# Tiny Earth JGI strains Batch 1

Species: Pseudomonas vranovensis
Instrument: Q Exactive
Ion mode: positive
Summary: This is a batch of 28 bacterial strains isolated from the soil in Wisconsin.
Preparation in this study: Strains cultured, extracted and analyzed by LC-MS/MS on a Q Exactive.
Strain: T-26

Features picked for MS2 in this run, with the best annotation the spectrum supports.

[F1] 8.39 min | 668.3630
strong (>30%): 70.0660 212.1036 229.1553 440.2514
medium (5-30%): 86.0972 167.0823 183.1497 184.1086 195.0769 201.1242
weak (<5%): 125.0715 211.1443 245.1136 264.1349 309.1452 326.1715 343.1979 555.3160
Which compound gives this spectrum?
Likely formula C30H49N7O10 ([M+H]+, ion C30H50N7O10+).
Peak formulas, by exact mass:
  70.0660 C4H8N+
  86.0972 C5H12N+
  167.0823 C8H11N2O2+
  183.1497 C10H19N2O+
  184.1086 C8H14N3O2+
  195.0769 C9H11N2O3+
  201.1242 C9H17N2O3+
  212.1036 C9H14N3O3+
  229.1553 C11H21N2O3+
  309.1452 C15H21N2O5+
  555.3160 C25H43N6O8+

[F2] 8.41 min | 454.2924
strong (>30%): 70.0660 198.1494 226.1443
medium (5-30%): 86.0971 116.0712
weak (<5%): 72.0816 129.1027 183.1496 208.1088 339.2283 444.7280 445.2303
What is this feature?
Likely formula C23H39N3O6 ([M+H]+, ion C23H40N3O6+).
Peak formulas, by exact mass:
  70.0660 C4H8N+
  72.0816 C4H10N+
  86.0971 C5H12N+
  116.0712 C5H10NO2+
  198.1494 C11H20NO2+
  226.1443 C12H20NO3+

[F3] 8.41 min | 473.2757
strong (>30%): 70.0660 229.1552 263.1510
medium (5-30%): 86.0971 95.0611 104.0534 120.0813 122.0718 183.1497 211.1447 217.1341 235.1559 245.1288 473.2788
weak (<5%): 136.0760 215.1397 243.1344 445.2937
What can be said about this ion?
Likely formula C25H36N4O5 ([M+H]+, ion C25H37N4O5+).
Peak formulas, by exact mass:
  70.0660 C4H8N+
  86.0971 C5H12N+
  95.0611 C5H7N2+
  120.0813 C8H10N+
  122.0718 C6H8N3+
  183.1497 C10H19N2O+
  211.1447 C11H19N2O2+
  215.1397 C10H19N2O3+
  217.1341 C13H17N2O+
  229.1552 C11H21N2O3+
  235.1559 C12H19N4O+
  243.1344 C11H19N2O4+
  245.1288 C14H17N2O2+
  263.1510 C13H19N4O2+
  473.2788 C25H37N4O5+ precursor
Candidates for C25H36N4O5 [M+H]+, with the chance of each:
  CCC(C)C(NC(=O)C1CCCN1C(=O)C(Cc1ccccc1)NC(=O)C1CCCN1)C(=O)O (in silico): 0.10
  CC(C)CC(NC(=O)C1CCCN1C(=O)C(Cc1ccccc1)NC(=O)C1CCCN1)C(=O)O (in silico): 0.03
  not listed: 0.87

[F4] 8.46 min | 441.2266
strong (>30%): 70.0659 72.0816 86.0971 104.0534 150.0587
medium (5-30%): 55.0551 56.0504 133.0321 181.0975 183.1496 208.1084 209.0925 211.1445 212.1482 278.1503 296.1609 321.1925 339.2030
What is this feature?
Not annotated.

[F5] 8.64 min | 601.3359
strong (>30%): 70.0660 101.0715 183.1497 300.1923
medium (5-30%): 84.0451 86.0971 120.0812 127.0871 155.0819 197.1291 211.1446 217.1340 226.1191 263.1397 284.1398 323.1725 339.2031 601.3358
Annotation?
Likely formula C30H44N6O7 ([M+H]+, ion C30H45N6O7+). Likely class: Polypeptides.
Peak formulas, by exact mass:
  70.0660 C4H8N+
  84.0451 C4H6NO+
  86.0971 C5H12N+
  101.0715 C4H9N2O+
  120.0812 C8H10N+
  127.0871 C6H11N2O+
  155.0819 C7H11N2O2+
  183.1497 C10H19N2O+
  197.1291 C10H17N2O2+
  211.1446 C11H19N2O2+
  217.1340 C13H17N2O+
  226.1191 C10H16N3O3+
  263.1397 C14H19N2O3+
  284.1398 C16H18N3O2+
  300.1923 C14H26N3O4+
  323.1725 C15H23N4O4+
  339.2031 C16H27N4O4+
  601.3358 C30H45N6O7+ precursor

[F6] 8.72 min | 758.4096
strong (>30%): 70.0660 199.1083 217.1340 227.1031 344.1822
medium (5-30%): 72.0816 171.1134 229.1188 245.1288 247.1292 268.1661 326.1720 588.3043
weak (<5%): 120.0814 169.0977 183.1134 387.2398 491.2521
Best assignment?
Likely formula C37H55N7O10 ([M+H]+, ion C37H56N7O10+).
Peak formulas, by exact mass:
  70.0660 C4H8N+
  72.0816 C4H10N+
  120.0814 C8H10N+
  171.1134 C8H15N2O2+
  199.1083 C9H15N2O3+
  217.1340 C13H17N2O+
  227.1031 C10H15N2O4+
  229.1188 C10H17N2O4+
  245.1288 C14H17N2O2+
  247.1292 C10H19N2O5+
  268.1661 C13H22N3O3+
  326.1720 C15H24N3O5+
  344.1822 C15H26N3O6+
  588.3043 C29H42N5O8+
Candidates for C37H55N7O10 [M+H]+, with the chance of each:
  CC(NC(=O)C(N)C(C)C)C(=O)N1CCCC1C(=O)NC(Cc1ccccc1)C(=O)N1CCCC1C(=O)NC(CCC(=O)O)C(=O)NC(C(=O)O)C(C)C (in silico): 0.19
  not listed: 0.81

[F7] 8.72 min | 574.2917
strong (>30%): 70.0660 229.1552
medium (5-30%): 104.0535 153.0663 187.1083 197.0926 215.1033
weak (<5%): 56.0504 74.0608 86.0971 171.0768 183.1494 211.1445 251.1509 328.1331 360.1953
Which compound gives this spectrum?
Likely formula C25H43N5O8S ([M+H]+, ion C25H44N5O8S+). Likely class: Carboxylic acids and derivatives.
Peak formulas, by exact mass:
  56.0504 C3H6N+
  70.0660 C4H8N+
  86.0971 C5H12N+
  104.0535 C4H10NS+
  153.0663 C7H9N2O2+
  171.0768 C7H11N2O3+
  183.1494 C10H19N2O+
  187.1083 C8H15N2O3+
  197.0926 C9H13N2O3+
  215.1033 C9H15N2O4+
  229.1552 C11H21N2O3+

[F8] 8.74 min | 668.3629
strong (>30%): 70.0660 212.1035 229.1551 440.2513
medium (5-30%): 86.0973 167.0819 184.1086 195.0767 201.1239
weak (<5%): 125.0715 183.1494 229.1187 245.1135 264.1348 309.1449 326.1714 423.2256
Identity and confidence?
Likely formula C30H49N7O10 ([M+H]+, ion C30H50N7O10+).
Peak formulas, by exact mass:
  70.0660 C4H8N+
  86.0973 C5H12N+
  167.0819 C8H11N2O2+
  183.1494 C10H19N2O+
  184.1086 C8H14N3O2+
  195.0767 C9H11N2O3+
  201.1239 C9H17N2O3+
  212.1035 C9H14N3O3+
  229.1551 C11H21N2O3+
  245.1135 C10H17N2O5+
  309.1449 C15H21N2O5+
  326.1714 C15H24N3O5+

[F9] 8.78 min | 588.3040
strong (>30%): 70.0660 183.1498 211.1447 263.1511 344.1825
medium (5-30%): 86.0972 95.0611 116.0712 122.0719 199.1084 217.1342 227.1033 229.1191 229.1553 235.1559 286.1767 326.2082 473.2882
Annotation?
Likely formula C29H41N5O8 ([M+H]+, ion C29H42N5O8+).
Peak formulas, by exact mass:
  70.0660 C4H8N+
  86.0972 C5H12N+
  95.0611 C5H7N2+
  116.0712 C5H10NO2+
  122.0719 C6H8N3+
  183.1498 C10H19N2O+
  199.1084 C9H15N2O3+
  211.1447 C11H19N2O2+
  217.1342 C13H17N2O+
  227.1033 C10H15N2O4+
  229.1191 C10H17N2O4+
  229.1553 C11H21N2O3+
  235.1559 C12H19N4O+
  263.1511 C13H19N4O2+
  286.1767 C13H24N3O4+
  326.2082 C16H28N3O4+
  344.1825 C15H26N3O6+
Candidates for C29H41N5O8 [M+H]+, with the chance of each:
  CC(C)C(NC(=O)C(CCC(=O)O)NC(=O)C1CCCN1C(=O)C(Cc1ccccc1)NC(=O)C1CCCN1)C(=O)O (in silico): 0.11
  not listed: 0.89

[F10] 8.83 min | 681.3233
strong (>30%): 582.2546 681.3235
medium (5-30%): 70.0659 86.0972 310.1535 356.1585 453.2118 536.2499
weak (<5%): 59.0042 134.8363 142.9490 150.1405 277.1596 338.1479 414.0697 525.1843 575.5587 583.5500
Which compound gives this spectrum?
Likely formula C32H46N6O9 ([M+Na]+, ion C32H46N6NaO9+).
Peak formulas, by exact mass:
  70.0659 C4H8N+
  86.0972 C5H12N+
  310.1535 C16H21N3NaO2+
  414.0697 C17H12N5O8+
  536.2499 C26H35N5NaO6+
  582.2546 C27H37N5NaO8+
  681.3235 C32H46N6NaO9+ precursor

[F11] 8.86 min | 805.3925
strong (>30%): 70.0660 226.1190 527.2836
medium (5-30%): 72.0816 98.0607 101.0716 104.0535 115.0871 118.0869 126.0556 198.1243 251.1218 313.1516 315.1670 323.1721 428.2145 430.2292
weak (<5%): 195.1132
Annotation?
Likely formula C37H56N8O10S ([M+H]+, ion C37H57N8O10S+). Likely class: Polypeptides.
Peak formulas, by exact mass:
  70.0660 C4H8N+
  72.0816 C4H10N+
  98.0607 C5H8NO+
  101.0716 C4H9N2O+
  104.0535 C4H10NS+
  115.0871 C5H11N2O+
  118.0869 C5H12NO2+
  126.0556 C6H8NO2+
  195.1132 C10H15N2O2+
  198.1243 C9H16N3O2+
  226.1190 C10H16N3O3+
  313.1516 C13H21N4O5+
Candidates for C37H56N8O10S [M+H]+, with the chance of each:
  CSCCC(N)C(=O)NC(Cc1ccccc1)C(=O)N1CCCC1C(=O)N1CCCC1C(=O)NC(CCC(N)=O)C(=O)NC(CO)C(=O)NC(C(=O)O)C(C)C (in silico): 0.19
  not listed: 0.81

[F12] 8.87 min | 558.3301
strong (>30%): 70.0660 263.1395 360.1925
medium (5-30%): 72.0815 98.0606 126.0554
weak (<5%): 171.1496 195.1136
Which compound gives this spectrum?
Likely formula C29H43N5O6 ([M+H]+, ion C29H44N5O6+). Likely class: Polypeptides.
Peak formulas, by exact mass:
  70.0660 C4H8N+
  72.0815 C4H10N+
  98.0606 C5H8NO+
  126.0554 C6H8NO2+
  263.1395 C14H19N2O3+
  360.1925 C19H26N3O4+
Candidates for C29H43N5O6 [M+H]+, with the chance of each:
  CC(C)C(N)C(=O)NC(C(=O)N1CCCC1C(=O)N1CCCC1C(=O)NC(Cc1ccccc1)C(=O)O)C(C)C: 0.60
  not listed: 0.40

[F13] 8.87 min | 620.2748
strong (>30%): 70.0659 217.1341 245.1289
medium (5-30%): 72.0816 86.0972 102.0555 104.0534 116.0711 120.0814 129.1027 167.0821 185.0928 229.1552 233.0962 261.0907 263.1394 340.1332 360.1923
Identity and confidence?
Likely formula C29H41N5O8S ([M+H]+, ion C29H42N5O8S+). Likely class: Polypeptides.
Peak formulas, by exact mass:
  70.0659 C4H8N+
  72.0816 C4H10N+
  86.0972 C5H12N+
  102.0555 C4H8NO2+
  104.0534 C4H10NS+
  116.0711 C5H10NO2+
  120.0814 C8H10N+
  129.1027 C6H13N2O+
  167.0821 C8H11N2O2+
  185.0928 C8H13N2O3+
  217.1341 C13H17N2O+
  229.1552 C11H21N2O3+
  245.1289 C14H17N2O2+
  263.1394 C14H19N2O3+
Candidates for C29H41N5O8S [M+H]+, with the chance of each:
  CSCCC(NC(=O)C(N)CCC(=O)O)C(=O)N1CCCC1C(=O)NC(Cc1ccccc1)C(=O)N1CCCC1C(=O)O (in silico): 0.23
  not listed: 0.77

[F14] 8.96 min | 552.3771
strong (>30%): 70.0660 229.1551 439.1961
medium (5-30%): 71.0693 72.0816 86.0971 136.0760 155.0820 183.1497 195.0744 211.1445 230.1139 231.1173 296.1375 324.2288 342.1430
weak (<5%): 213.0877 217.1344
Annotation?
Likely formula C28H49N5O6 ([M+H]+, ion C28H50N5O6+). Likely class: Carboxylic acids and derivatives.
Peak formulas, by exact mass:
  70.0660 C4H8N+
  72.0816 C4H10N+
  86.0971 C5H12N+
  136.0760 C8H10NO+
  155.0820 C7H11N2O2+
  183.1497 C10H19N2O+
  211.1445 C11H19N2O2+
  213.0877 C9H13N2O4+
  217.1344 C13H17N2O+
  229.1551 C11H21N2O3+
  230.1139 C9H16N3O4+
  296.1375 C14H20N2O5+•
  324.2288 C17H30N3O3+
  342.1430 C13H20N5O6+
Candidates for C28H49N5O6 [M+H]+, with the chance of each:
  CCC(C)C(N)C(=O)N1CCCC1C(=O)NC(C(=O)N1CCCC1C(=O)NC(C(=O)O)C(C)CC)C(C)CC (in silico): 0.16
  CC(C)CC(N)C(=O)N1CCCC1C(=O)NC(CC(C)C)C(=O)N1CCCC1C(=O)NC(CC(C)C)C(=O)O: 0.08
  not listed: 0.76

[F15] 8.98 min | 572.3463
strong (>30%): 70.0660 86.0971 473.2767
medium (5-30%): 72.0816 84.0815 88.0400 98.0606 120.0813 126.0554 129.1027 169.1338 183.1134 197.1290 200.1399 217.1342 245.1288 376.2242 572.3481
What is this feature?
Likely formula C30H45N5O6 ([M+H]+, ion C30H46N5O6+). Likely class: Polypeptides.
Peak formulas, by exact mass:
  70.0660 C4H8N+
  72.0816 C4H10N+
  84.0815 C5H10N+
  86.0971 C5H12N+
  88.0400 C3H6NO2+
  98.0606 C5H8NO+
  120.0813 C8H10N+
  126.0554 C6H8NO2+
  129.1027 C6H13N2O+
  169.1338 C9H17N2O+
  183.1134 C9H15N2O2+
  197.1290 C10H17N2O2+
  200.1399 C9H18N3O2+
  217.1342 C13H17N2O+
  245.1288 C14H17N2O2+
  376.2242 C20H30N3O4+
  473.2767 C25H37N4O5+
  572.3481 C30H46N5O6+ precursor
Candidates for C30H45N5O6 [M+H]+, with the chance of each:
  CC(C)CC(NC(=O)C(Cc1ccccc1)NC(=O)C1CCCN1C(=O)C1CCCN1C(=O)C(N)C(C)C)C(=O)O: 0.60
  not listed: 0.40

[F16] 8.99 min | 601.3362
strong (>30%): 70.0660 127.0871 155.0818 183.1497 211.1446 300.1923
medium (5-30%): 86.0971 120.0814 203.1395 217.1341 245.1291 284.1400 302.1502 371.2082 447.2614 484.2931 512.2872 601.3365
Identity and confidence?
Likely formula C30H44N6O7 ([M+H]+, ion C30H45N6O7+). Likely class: Polypeptides.
Peak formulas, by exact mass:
  70.0660 C4H8N+
  86.0971 C5H12N+
  120.0814 C8H10N+
  127.0871 C6H11N2O+
  155.0818 C7H11N2O2+
  183.1497 C10H19N2O+
  203.1395 C9H19N2O3+
  211.1446 C11H19N2O2+
  217.1341 C13H17N2O+
  245.1291 C14H17N2O2+
  284.1400 C16H18N3O2+
  300.1923 C14H26N3O4+
  302.1502 C16H20N3O3+
  447.2614 C23H35N4O5+
  484.2931 C26H38N5O4+
  512.2872 C27H38N5O5+
  601.3365 C30H45N6O7+ precursor
Candidates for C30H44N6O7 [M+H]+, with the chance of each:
  CC(C)CC(NC(=O)C1CCCN1C(=O)C(Cc1ccccc1)NC(=O)C1CCCN1C(=O)CN)C(=O)NC(C)C(=O)O (in silico): 0.08
  CCC(C)C(NC(=O)C1CCCN1C(=O)C(Cc1ccccc1)NC(=O)C1CCCN1C(=O)CN)C(=O)NC(C)C(=O)O (in silico): 0.04
  not listed: 0.88

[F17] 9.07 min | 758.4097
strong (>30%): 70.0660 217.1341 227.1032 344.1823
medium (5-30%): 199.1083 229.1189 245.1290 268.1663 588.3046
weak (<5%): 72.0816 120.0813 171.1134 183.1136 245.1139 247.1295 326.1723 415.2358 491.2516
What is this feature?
Likely formula C37H55N7O10 ([M+H]+, ion C37H56N7O10+). Likely class: Carboxylic acids and derivatives.
Peak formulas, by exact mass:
  70.0660 C4H8N+
  72.0816 C4H10N+
  120.0813 C8H10N+
  199.1083 C9H15N2O3+
  217.1341 C13H17N2O+
  227.1032 C10H15N2O4+
  229.1189 C10H17N2O4+
  245.1290 C14H17N2O2+
  268.1663 C13H22N3O3+
  326.1723 C15H24N3O5+
  344.1823 C15H26N3O6+
  415.2358 C22H31N4O4+
  588.3046 C29H42N5O8+
Candidates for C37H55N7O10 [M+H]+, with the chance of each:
  CC(NC(=O)C(N)C(C)C)C(=O)N1CCCC1C(=O)NC(Cc1ccccc1)C(=O)N1CCCC1C(=O)NC(CCC(=O)O)C(=O)NC(C(=O)O)C(C)C (in silico): 0.19
  not listed: 0.81

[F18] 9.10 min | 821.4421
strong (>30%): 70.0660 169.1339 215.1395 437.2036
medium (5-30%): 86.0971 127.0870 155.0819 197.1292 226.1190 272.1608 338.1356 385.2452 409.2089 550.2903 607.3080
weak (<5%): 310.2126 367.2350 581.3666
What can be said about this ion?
Likely formula C38H60N8O12 ([M+H]+, ion C38H61N8O12+). Likely class: Polypeptides.
Peak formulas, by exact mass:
  70.0660 C4H8N+
  86.0971 C5H12N+
  127.0870 C6H11N2O+
  155.0819 C7H11N2O2+
  169.1339 C9H17N2O+
  197.1292 C10H17N2O2+
  215.1395 C10H19N2O3+
  226.1190 C10H16N3O3+
  272.1608 C12H22N3O4+
  338.1356 C15H20N3O6+
Candidates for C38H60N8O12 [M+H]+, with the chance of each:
  CC(C)CC(NC(=O)C(NC(=O)C1CCCN1C(=O)C(CCC(=O)O)NC(=O)C1CCC(=O)N1)C(C)C)C(=O)NCC(=O)N1CCCC1C(=O)NC(C(=O)O)C(C)C (in silico): 0.19
  not listed: 0.81

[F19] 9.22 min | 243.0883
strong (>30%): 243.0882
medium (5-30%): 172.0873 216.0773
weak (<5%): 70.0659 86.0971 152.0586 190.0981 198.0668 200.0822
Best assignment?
Level 2: lumichrome | C12H10N4O2 | [M+H]+ | c12cc(C)c(C)cc1nc1c(=O)[nH]c(=O)[nH]c1n2. Compound class: Organoheterocyclic compounds / Pteridines and derivatives.
Peak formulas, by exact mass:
  172.0873 C10H10N3+
  198.0668 C11H8N3O+
  200.0822 C11H10N3O+
  216.0773 C11H10N3O2+
  243.0882 C12H11N4O2+ precursor

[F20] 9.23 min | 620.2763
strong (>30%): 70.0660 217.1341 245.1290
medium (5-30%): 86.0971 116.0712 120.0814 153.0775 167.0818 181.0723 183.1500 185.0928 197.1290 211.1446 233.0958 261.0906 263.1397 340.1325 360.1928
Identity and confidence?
Likely formula C29H41N5O8S ([M+H]+, ion C29H42N5O8S+). Likely class: Polypeptides.
Peak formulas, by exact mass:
  70.0660 C4H8N+
  86.0971 C5H12N+
  116.0712 C5H10NO2+
  120.0814 C8H10N+
  153.0775 C6H9N4O+
  167.0818 C8H11N2O2+
  183.1500 C10H19N2O+
  185.0928 C8H13N2O3+
  197.1290 C10H17N2O2+
  211.1446 C11H19N2O2+
  217.1341 C13H17N2O+
  233.0958 C9H17N2O3S+
  245.1290 C14H17N2O2+
  263.1397 C14H19N2O3+
Candidates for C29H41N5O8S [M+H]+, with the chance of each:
  CSCCC(NC(=O)C(N)CCC(=O)O)C(=O)N1CCCC1C(=O)NC(Cc1ccccc1)C(=O)N1CCCC1C(=O)O (in silico): 0.23
  not listed: 0.77

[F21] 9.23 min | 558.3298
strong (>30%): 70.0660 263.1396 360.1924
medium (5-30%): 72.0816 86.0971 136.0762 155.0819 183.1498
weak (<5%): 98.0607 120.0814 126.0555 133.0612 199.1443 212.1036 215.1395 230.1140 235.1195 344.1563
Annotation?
Likely formula C29H43N5O6 ([M+H]+, ion C29H44N5O6+). Likely class: Polypeptides.
Peak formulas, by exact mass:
  70.0660 C4H8N+
  72.0816 C4H10N+
  86.0971 C5H12N+
  98.0607 C5H8NO+
  126.0555 C6H8NO2+
  133.0612 C4H9N2O3+
  136.0762 C8H10NO+
  155.0819 C7H11N2O2+
  183.1498 C10H19N2O+
  215.1395 C10H19N2O3+
  230.1140 C9H16N3O4+
  263.1396 C14H19N2O3+
  360.1924 C19H26N3O4+
Candidates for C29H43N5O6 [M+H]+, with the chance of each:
  CC(C)C(N)C(=O)NC(C(=O)N1CCCC1C(=O)N1CCCC1C(=O)NC(Cc1ccccc1)C(=O)O)C(C)C: 0.59
  not listed: 0.41

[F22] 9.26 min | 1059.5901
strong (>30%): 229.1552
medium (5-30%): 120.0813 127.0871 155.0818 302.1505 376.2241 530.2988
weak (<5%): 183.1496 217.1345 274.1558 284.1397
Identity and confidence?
The ion is C54H79N10O12+. Likely class: Polypeptides.
Peak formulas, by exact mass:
  120.0813 C8H10N+
  127.0871 C6H11N2O+
  155.0818 C7H11N2O2+
  229.1552 C11H21N2O3+
  302.1505 C16H20N3O3+
  376.2241 C20H30N3O4+
Candidates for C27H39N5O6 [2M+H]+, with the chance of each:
  CCC(C)C(NC(=O)C1CCCN1C(=O)C(Cc1ccccc1)NC(=O)C1CCCN1C(=O)CN)C(=O)O: 0.30
  CC(C)CC(NC(=O)C1CCCN1C(=O)C(Cc1ccccc1)NC(=O)C1CCCN1C(=O)CN)C(=O)O: 0.21
  not listed: 0.49

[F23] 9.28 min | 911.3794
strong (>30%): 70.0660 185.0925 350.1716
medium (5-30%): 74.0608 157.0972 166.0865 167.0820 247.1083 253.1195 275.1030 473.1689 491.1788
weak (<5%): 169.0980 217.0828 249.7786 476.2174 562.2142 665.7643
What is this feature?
Unknown.

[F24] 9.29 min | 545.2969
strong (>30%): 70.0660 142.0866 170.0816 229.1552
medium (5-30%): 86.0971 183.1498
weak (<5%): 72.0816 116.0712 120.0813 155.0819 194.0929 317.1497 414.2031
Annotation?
Likely formula C28H40N4O7 ([M+H]+, ion C28H41N4O7+).
Peak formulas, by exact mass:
  70.0660 C4H8N+
  86.0971 C5H12N+
  142.0866 C7H12NO2+
  170.0816 C8H12NO3+
  183.1498 C10H19N2O+
  229.1552 C11H21N2O3+
Candidates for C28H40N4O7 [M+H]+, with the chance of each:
  CCC(C)C(NC(=O)C1CCCN1C(=O)C(Cc1ccccc1)NC(=O)C1CCCN1C(=O)C(C)O)C(=O)O (in silico): 0.07
  CC(C)CC(NC(=O)C1CCCN1C(=O)C(Cc1ccccc1)NC(=O)C1CCCN1C(=O)C(C)O)C(=O)O (in silico): 0.03
  not listed: 0.90

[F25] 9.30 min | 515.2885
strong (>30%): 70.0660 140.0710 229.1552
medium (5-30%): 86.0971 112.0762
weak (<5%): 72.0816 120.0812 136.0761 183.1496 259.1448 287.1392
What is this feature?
Likely formula C27H38N4O6 ([M+H]+, ion C27H39N4O6+).
Peak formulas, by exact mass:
  70.0660 C4H8N+
  86.0971 C5H12N+
  112.0762 C6H10NO+
  120.0812 C8H10N+
  140.0710 C7H10NO2+
  229.1552 C11H21N2O3+
  287.1392 C16H19N2O3+

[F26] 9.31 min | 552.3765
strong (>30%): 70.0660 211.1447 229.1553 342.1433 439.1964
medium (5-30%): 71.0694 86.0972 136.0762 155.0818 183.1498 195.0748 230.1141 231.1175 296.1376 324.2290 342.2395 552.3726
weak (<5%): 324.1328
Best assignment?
Likely formula C28H49N5O6 ([M+H]+, ion C28H50N5O6+).
Peak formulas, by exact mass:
  70.0660 C4H8N+
  86.0972 C5H12N+
  136.0762 C8H10NO+
  155.0818 C7H11N2O2+
  183.1498 C10H19N2O+
  211.1447 C11H19N2O2+
  229.1553 C11H21N2O3+
  230.1141 C9H16N3O4+
  296.1376 C14H20N2O5+•
  324.2290 C17H30N3O3+
  342.2395 C17H32N3O4+
  552.3726 C28H50N5O6+ precursor
Candidates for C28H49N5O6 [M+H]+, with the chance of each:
  CCC(C)C(N)C(=O)N1CCCC1C(=O)NC(C(=O)N1CCCC1C(=O)NC(C(=O)O)C(C)CC)C(C)CC (in silico): 0.16
  CC(C)CC(N)C(=O)N1CCCC1C(=O)NC(CC(C)C)C(=O)N1CCCC1C(=O)NC(CC(C)C)C(=O)O: 0.08
  not listed: 0.76

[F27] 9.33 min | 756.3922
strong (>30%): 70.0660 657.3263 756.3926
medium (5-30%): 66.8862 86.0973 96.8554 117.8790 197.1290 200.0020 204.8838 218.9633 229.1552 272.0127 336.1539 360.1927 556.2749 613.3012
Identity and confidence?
Unassigned.

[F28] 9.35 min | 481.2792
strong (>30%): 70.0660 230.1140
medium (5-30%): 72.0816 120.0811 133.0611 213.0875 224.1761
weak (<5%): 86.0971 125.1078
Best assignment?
Unknown.

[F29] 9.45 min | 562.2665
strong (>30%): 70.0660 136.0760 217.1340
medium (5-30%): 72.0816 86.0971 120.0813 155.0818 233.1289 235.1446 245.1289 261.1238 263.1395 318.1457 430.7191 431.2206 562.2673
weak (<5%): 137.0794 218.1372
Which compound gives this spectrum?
Likely formula C30H35N5O6 ([M+H]+, ion C30H36N5O6+). Likely class: Carboxylic acids and derivatives.
Peak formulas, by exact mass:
  70.0660 C4H8N+
  72.0816 C4H10N+
  86.0971 C5H12N+
  120.0813 C8H10N+
  136.0760 C8H10NO+
  155.0818 C7H11N2O2+
  217.1340 C13H17N2O+
  233.1289 C13H17N2O2+
  235.1446 C13H19N2O2+
  245.1289 C14H17N2O2+
  261.1238 C14H17N2O3+
  263.1395 C14H19N2O3+
  318.1457 C16H20N3O4+
  562.2673 C30H36N5O6+ precursor
